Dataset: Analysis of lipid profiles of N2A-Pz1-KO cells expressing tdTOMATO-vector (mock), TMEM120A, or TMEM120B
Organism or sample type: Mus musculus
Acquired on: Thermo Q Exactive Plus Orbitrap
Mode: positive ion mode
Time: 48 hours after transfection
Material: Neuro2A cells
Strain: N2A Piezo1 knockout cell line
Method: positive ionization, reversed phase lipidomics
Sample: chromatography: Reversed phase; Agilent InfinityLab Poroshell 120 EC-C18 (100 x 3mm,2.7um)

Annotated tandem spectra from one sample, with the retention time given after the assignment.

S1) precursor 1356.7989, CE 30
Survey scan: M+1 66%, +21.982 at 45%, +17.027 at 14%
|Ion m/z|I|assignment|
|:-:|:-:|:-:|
|96.045|6|C5H6NO+|
|97.034|4||
|97.041|2||
|98.060|4|C5H8NO+|
|126.055|33|C6H8NO2+|
|138.055|28|C7H8NO2+|
|144.065|28|C6H10NO3+|
|167.034|3||
|168.065|8|C8H10NO3+|
|179.034|2||
|186.076|43|C8H12NO4+|
|197.044|4||
|204.086|100|C8H14NO5+|
|222.097|2||
|252.269|8|C17H34N+|
|264.268|70||
|274.092|19||
|282.280|7|C18H36NO+|
|292.102|12||
|366.139|14||
|502.498|7|C34H64NO+|
|520.508|36||
|682.561|11||
|844.616|7|C46H86NO12+|
|1047.694|8||
|1135.686|3||
|1338.777|4||
Ion C65H118N3O26+, likely [M+H]+ of C65H117N3O26; structure open. Confidence 0.98. Observed at 11.9 min.
Structure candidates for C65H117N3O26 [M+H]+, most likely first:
  0.48 GM2 d18:1/16:0, CCCCCCCCCCCCCC=CC(O)C(COC1OC(CO)C(OC2OC(CO)C(OC3OC(CO)C(O)C(O)C3NC(C)=O)C(OC3(C(=O)O)CC(O)C(NC(C)=O)C(C(O)C(O)CO)O3)C2O)C(O)C1O)NC(=O)CCCCCCCCCCCCCCC
  0.05 CCCCCCCCCCCCCC=CC(O)C(COC1OC(CO)C(OC2OC(CO)C(OC3OC(COC4(C(=O)O)CC(O)C(NC(C)=O)C(C(O)C(O)CO)O4)C(O)C(O)C3NC(C)=O)C(O)C2O)C(O)C1O)NC(=O)CCCCCCCCCCCCCCC
  0.47 none of these

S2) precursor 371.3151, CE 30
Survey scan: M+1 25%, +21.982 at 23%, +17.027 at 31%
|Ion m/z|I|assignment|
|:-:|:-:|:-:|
|55.055|6|C4H7+|
|57.071|18|C4H9+|
|71.086|24|C5H11+|
|83.050|5|C5H7O+|
|97.036|2||
|101.060|42|C5H9O2+|
|111.044|63|C6H7O2+|
|129.055|100|C6H9O3+|
|147.065|49|C6H11O4+|
Di(2-ethylhexyl) adipate, C22H42O4, [M+H]+, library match (level 2). SMILES CCCCC(CC)COC(=O)CCCCC(=O)OCC(CC)CCCC No standard was run, so an isomer is possible. Observed at 11.9 min.

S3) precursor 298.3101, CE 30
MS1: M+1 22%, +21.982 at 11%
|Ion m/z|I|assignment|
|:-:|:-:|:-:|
|57.071|1|C4H9+|
|58.029|1|C2H4NO+|
|88.076|1|C4H10NO+|
|102.092|3|C5H12NO+|
|116.107|1|C6H14NO+|
|298.310|100|precursor|
Ion C19H40NO+, likely [M+H]+ of C19H39NO; structure open. Confidence 0.99. Observed at 11.4 min.
Structure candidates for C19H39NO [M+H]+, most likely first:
  0.43 N-methyloctadecanamide, CCCCCCCCCCCCCCCCCC(=O)NC
  0.57 none of these

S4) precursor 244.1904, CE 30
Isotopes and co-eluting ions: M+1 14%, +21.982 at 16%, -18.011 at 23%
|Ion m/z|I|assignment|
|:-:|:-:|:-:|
|55.055|20|C4H7+|
|57.071|11|C4H9+|
|67.055|12|C5H7+|
|69.070|29|C5H9+|
|71.050|4|C4H7O+|
|71.086|10|C5H11+|
|79.055|3||
|81.070|46|C6H9+|
|83.086|60|C6H11+|
|85.065|5|C5H9O+|
|85.102|3||
|86.061|3||
|93.070|14|C7H9+|
|95.086|26|C7H11+|
|97.036|3||
|97.065|8|C6H9O+|
|97.102|62|C7H13+|
|99.081|4||
|100.076|4|C5H10NO+|
|107.086|25|C8H11+|
|109.102|9|C8H13+|
|111.081|16|C7H11O+|
|111.117|9|C8H15+|
|114.092|4|C6H12NO+|
|121.101|31|C9H13+|
|123.117|8|C9H15+|
|125.096|8|C8H13O+|
|135.117|8|C10H15+|
|139.112|6|C9H15O+|
|163.148|100|C12H19+ (CH7NO3 lost)|
|180.174|8|C12H22N+ (CH2O2 + H2O lost)|
|181.158|77|C12H21O+ (CH5NO2 lost)|
|198.184|11||
|226.180|29|C13H24NO2+ (H2O lost)|
|227.164|6|C13H23O3+ (NH3 lost)|
|244.189|20|precursor|
Ion C13H26NO3+, likely [M+H]+ of C13H25NO3; structure open. Likely class: Fatty Acyls. Confidence 0.91. Observed at 11.2 min.
Structure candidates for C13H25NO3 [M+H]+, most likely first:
  0.13 13-amino-13-oxotridecanoic acid, NC(=O)CCCCCCCCCCCC(=O)O (in silico)
  0.87 none of these

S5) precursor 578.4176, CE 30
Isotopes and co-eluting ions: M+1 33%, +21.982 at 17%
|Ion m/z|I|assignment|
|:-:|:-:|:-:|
|60.081|3||
|86.097|12|C5H12N+|
|104.107|38|C5H14NO+|
|125.000|5|C2H6O4P+|
|174.127|43|C12H16N+|
|175.131|27||
|184.073|100|C5H15NO4P+|
|560.408|8|C30H59NO6P+ (H2O lost)|
|578.416|19|precursor|
Fragments are those of a lysophosphatidylcholine. Mass fits LPC 22:1, C30H60NO7P, as [M+H]+. The chain is known only by its carbons and double bonds. Observed at 11.2 min.

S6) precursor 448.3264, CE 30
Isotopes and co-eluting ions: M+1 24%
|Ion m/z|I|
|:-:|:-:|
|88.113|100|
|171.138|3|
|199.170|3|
Precursor ion composition C23H46NO7+; no structure assigned. Observed at 11.1 min.

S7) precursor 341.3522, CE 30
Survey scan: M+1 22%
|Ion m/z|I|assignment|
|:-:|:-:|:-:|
|57.071|4|C4H9+|
|71.086|3|C5H11+|
|72.045|55|C3H6NO+|
|83.086|1||
|85.102|2||
|95.086|3|C7H11+|
|97.102|2||
|109.101|1||
|239.238|1||
|341.352|100|precursor|
Formula C21H44N2O ([M+H]+), rings plus double bonds: 1. No structure assigned. Observed at 11.9 min.

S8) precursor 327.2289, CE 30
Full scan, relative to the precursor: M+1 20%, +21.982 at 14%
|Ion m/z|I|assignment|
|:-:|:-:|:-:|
|57.071|7|C4H9+|
|69.070|6|C5H9+|
|71.086|8|C5H11+|
|81.071|5|C6H9+|
|85.102|4|C6H13+|
|88.979|4||
|95.086|7|C7H11+|
|97.038|8||
|97.101|6|C7H13+|
|98.984|50||
|111.117|4|C8H15+|
|174.992|9||
|190.998|4||
|194.957|4||
|269.918|4||
|283.150|4||
|327.229|100|precursor|
Composition C20H32NaO2+; not identified further. This ion alone may not settle the call. Confidence 0.98. Observed at 11.0 min.

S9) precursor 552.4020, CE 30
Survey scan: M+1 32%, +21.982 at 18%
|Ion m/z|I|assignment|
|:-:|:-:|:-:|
|60.082|5|C3H10N+|
|86.097|14|C5H12N+|
|88.113|3||
|97.036|5||
|104.107|74|C5H14NO+|
|125.000|5|C2H6O4P+|
|184.073|100|C5H15NO4P+|
|369.336|2||
|534.393|10|C28H57NO6P+ (H2O lost)|
|552.402|32|precursor|
Level 3: LPC 20:0 | C28H58NO7P | [M+H]+. The spectrum gives chain length, not branching or attachment site. Observed at 11.3 min.

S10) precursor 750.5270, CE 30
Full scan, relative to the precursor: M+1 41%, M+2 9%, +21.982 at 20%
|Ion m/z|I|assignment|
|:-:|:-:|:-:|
|86.097|8|C5H12N+|
|97.035|2||
|125.000|2||
|184.073|100|C5H15NO4P+|
|718.497|11||
Composition C39H77NO10P+; not identified further. Confidence 0.98. Observed at 11.0 min.

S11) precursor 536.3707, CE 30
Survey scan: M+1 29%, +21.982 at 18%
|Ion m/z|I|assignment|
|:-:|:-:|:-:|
|55.055|2||
|57.071|3||
|62.061|8|C2H8NO+|
|67.055|3||
|69.071|6|C5H9+|
|71.904|5||
|81.070|6|C6H9+|
|83.086|6|C6H11+|
|95.086|6|C7H11+|
|97.037|2||
|97.102|5|C7H13+|
|109.102|3||
|111.117|3||
|121.101|3||
|321.315|3||
|364.356|6||
|395.351|100||
|494.882|2||
[M+H]+ of LPE 22:1, C27H54NO7P (rule-based lipid annotation). Observed at 11.4 min.

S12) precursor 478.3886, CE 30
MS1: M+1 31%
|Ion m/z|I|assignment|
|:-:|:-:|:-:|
|71.975|3||
|88.113|100|C5H14N+|
Composition C29H52NO4+; not identified further. Likely class: Steroids and steroid derivatives. Confidence 0.92. Observed at 11.9 min.

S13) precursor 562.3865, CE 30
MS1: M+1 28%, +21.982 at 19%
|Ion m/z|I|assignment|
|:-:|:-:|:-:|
|55.055|5|C4H7+|
|61.946|4||
|62.061|13|C2H8NO+|
|64.037|4||
|69.071|9|C5H9+|
|81.070|11|C6H9+|
|83.086|7|C6H11+|
|95.086|12|C7H11+|
|97.034|5||
|97.039|5||
|97.102|5|C7H13+|
|102.128|5|C6H16N+|
|109.101|5|C8H13+|
|109.118|4||
|111.979|4||
|124.076|6|C7H10NO+|
|150.088|4||
|233.189|4||
|390.373|7||
|421.367|100||
|546.506|4||
Level 3: LPE 24:2 | C29H56NO7P | [M+H]+. The chain is known only by its carbons and double bonds. Observed at 11.5 min.

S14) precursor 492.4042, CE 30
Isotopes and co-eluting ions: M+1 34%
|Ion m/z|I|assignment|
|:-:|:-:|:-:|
|60.082|4||
|102.128|100|C6H16N+|
Ion formula probably C30H54NO4+. Confidence 0.67. Observed at 11.9 min.

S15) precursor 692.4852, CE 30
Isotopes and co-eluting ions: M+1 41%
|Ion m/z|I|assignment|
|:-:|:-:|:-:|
|60.081|2||
|86.097|8|C5H12N+|
|125.000|4||
|184.073|100|C5H15NO4P+|
|692.485|7|precursor|
Composition C36H71NO9P+; not identified further. Likely class: Glycerophospholipids. Confidence 0.97. Observed at 11.0 min.

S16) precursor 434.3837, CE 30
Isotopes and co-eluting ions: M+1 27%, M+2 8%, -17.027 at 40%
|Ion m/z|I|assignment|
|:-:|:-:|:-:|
|55.055|11|C4H7+|
|57.034|54|C3H5O+|
|57.071|25|C4H9+|
|59.050|15|C3H7O+|
|67.055|7|C5H7+|
|69.071|33|C5H9+|
|71.086|13|C5H11+|
|72.089|25||
|73.029|5|C3H5O2+|
|74.097|100||
|75.045|67|C3H7O2+|
|81.070|14|C6H9+|
|83.050|5|C5H7O+|
|83.086|40|C6H11+|
|85.102|12|C6H13+|
|87.044|12|C4H7O2+|
|89.060|5||
|93.055|14|C3H9O3+|
|95.086|16|C7H11+|
|97.037|10||
|97.101|51|C7H13+|
|98.985|12||
|101.060|9|C5H9O2+|
|109.101|8|C8H13+|
|111.117|21|C8H15+|
|115.075|13|C6H11O2+|
|119.071|20|C5H11O3+|
|123.117|6|C9H15+|
|125.132|10|C9H17+|
|131.070|41|C6H11O3+|
|133.086|19||
|135.117|5|C10H15+|
|149.081|36|C6H13O4+|
|167.091|51|C6H15O5+|
|349.212|7||
|417.357|20||
Composition C24H52NO5+; not identified further. Likely class: Glycerolipids. Confidence 0.96. Observed at 11.1 min.

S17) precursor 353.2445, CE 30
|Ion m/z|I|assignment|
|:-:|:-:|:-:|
|55.055|21|C4H7+|
|57.034|44|C3H5O+|
|57.071|42|C4H9+|
|67.055|59|C5H7+|
|69.071|33|C5H9+|
|71.086|36|C5H11+|
|79.055|17|C6H7+|
|81.070|41|C6H9+|
|83.050|7|C5H7O+|
|83.086|28|C6H11+|
|85.102|20|C6H13+|
|93.070|15|C7H9+|
|95.086|39|C7H11+|
|97.038|11||
|97.065|16|C6H9O+|
|97.102|33|C7H13+|
|103.039|9||
|105.034|34|C7H5O+|
|107.085|7|C8H11+|
|109.102|100|C8H13+|
|111.117|14|C8H15+|
|121.101|27|C9H13+|
|123.044|19|C7H7O2+|
|123.117|15|C9H15+|
|127.059|7||
|129.055|17||
|135.117|18|C10H15+|
|149.132|11|C11H17+|
|162.127|36||
|190.086|8||
|244.156|20||
|261.257|7||
|263.274|7||
|279.268|15||
|280.163|7||
|353.244|58|precursor|
Composition C22H34NaO2+; not identified further. This ion alone may not settle the call. Confidence 0.94. Observed at 11.2 min.

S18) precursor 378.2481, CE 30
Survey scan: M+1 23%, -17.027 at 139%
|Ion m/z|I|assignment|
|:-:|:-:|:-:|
|57.071|3||
|67.055|3||
|88.113|7||
|95.086|2||
|97.034|5||
|97.041|2||
|102.128|6||
|109.101|2||
|111.008|3||
|129.018|99|C5H5O4+|
|139.003|3||
|157.013|9|C6H5O5+|
|185.081|100|C9H13O4+|
|259.153|28||
Composition C18H36NO7+; not identified further. Likely class: Carboxylic acids and derivatives. Confidence 0.92. Observed at 11.9 min.
